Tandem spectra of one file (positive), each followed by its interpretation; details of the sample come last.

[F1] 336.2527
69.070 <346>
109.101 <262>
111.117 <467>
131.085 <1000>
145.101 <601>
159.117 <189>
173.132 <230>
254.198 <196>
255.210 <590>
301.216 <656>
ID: Likely formula C20H30O3 ([M+NH4]+, ion C20H34NO3+). Confidence 0.98. Eluted at 10.7 min.

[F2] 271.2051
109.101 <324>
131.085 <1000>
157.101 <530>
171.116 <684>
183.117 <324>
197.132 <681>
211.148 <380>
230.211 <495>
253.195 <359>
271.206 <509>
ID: Ion formula C19H27O+; adduct and structure open. Class: Prenol lipids. Confidence 1.00. Eluted at 10.7 min.

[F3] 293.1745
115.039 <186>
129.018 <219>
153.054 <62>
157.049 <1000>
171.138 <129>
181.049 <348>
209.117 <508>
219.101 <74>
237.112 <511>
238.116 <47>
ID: Ion formula C17H25O4+; adduct and structure open. Confidence 0.98. Eluted at 10.8 min.

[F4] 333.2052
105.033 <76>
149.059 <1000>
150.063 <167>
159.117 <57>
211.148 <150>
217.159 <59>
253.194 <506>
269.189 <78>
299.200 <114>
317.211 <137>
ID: Best ion formula, uncertain: C20H29O4+. Confidence 0.88. Eluted at 10.8 min.

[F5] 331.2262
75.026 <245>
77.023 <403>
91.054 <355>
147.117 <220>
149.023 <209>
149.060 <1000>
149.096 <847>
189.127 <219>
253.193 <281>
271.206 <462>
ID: Likely formula C21H30O3 ([M+H]+, ion C21H31O3+). Confidence 0.98. Eluted at 10.9 min.
Structure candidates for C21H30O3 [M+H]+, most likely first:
Totarol-19-Carboxylic Acid, Methyl Ester, COC(=O)C1(C)CCCC2(C)c3ccc(O)c(C(C)C)c3CCC12, p=0.22
COC(=O)C1(C)CCCC2(C)c3cc(OC(C)C)ccc3CCC12, p=0.04
Methyl 15-hydroxydehydroabietate, COC(=O)C1(C)CCCC2(C)c3ccc(C(C)(C)O)cc3CCC12, p=0.04
COC(=O)C1(C)CCCC2(C)c3ccc(C(C)C)cc3C(O)CC12, p=0.03
not listed, p=0.67

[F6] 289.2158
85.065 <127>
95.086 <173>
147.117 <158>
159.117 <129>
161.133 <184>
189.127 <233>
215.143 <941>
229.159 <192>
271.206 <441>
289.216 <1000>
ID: Ion formula C19H29O2+; adduct and structure open. Confidence 1.00. Eluted at 10.9 min.

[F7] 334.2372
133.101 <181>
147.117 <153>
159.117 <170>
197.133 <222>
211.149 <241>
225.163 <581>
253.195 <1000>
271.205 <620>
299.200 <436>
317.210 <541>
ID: Likely formula C20H28O3 ([M+NH4]+, ion C20H32NO3+). Confidence 0.97. Eluted at 10.9 min.

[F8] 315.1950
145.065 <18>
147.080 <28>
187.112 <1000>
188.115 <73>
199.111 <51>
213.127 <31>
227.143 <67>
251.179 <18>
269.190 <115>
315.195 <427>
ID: C20H26O3, seen as [M+H]+. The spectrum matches 1,4a-dimethyl-9-oxo-7-propan-2-yl-3,4,10,10a-tetrahydro-2H-phenanthrene-1-carboxylic acid, CC(C)c1ccc2c(c1)C(=O)CC1C(C)(C(=O)O)CCCC21C (MSI level 2). (Lipids and lipid-like molecules / Prenol lipids). Eluted at 10.9 min.

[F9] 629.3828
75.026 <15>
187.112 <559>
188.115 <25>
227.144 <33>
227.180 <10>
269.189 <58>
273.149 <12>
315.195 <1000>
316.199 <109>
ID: Ion formula C40H53O6+; adduct and structure open. Class: Prenol lipids. Confidence 0.96. Eluted at 10.9 min.

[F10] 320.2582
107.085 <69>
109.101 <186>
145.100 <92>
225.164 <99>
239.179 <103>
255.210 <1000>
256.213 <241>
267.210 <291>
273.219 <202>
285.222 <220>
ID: Likely formula C20H30O2 ([M+NH4]+, ion C20H34NO2+). Confidence 0.91. Eluted at 11.1 min.

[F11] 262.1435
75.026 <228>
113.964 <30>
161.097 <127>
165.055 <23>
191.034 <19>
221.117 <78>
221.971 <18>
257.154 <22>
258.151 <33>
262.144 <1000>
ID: Unassigned. Eluted at 11.1 min.

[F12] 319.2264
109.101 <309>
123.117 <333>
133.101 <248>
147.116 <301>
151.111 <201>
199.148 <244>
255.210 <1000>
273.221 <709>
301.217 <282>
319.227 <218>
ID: Ion formula C20H31O3+; adduct and structure open. Class: Prenol lipids. Confidence 1.00. Eluted at 11.2 min.

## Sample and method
The study covers: Aspergillaceae sp., Meruliaceae sp.
MS platform: Q Exactive Plus
Material: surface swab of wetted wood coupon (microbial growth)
Extract: ethanol swab extract
Method: reverse phase LC-MS/MS, Q Exactive Plus
Dataset: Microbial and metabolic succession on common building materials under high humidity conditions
Tags: metabolomics, built environment, wood
MassIVE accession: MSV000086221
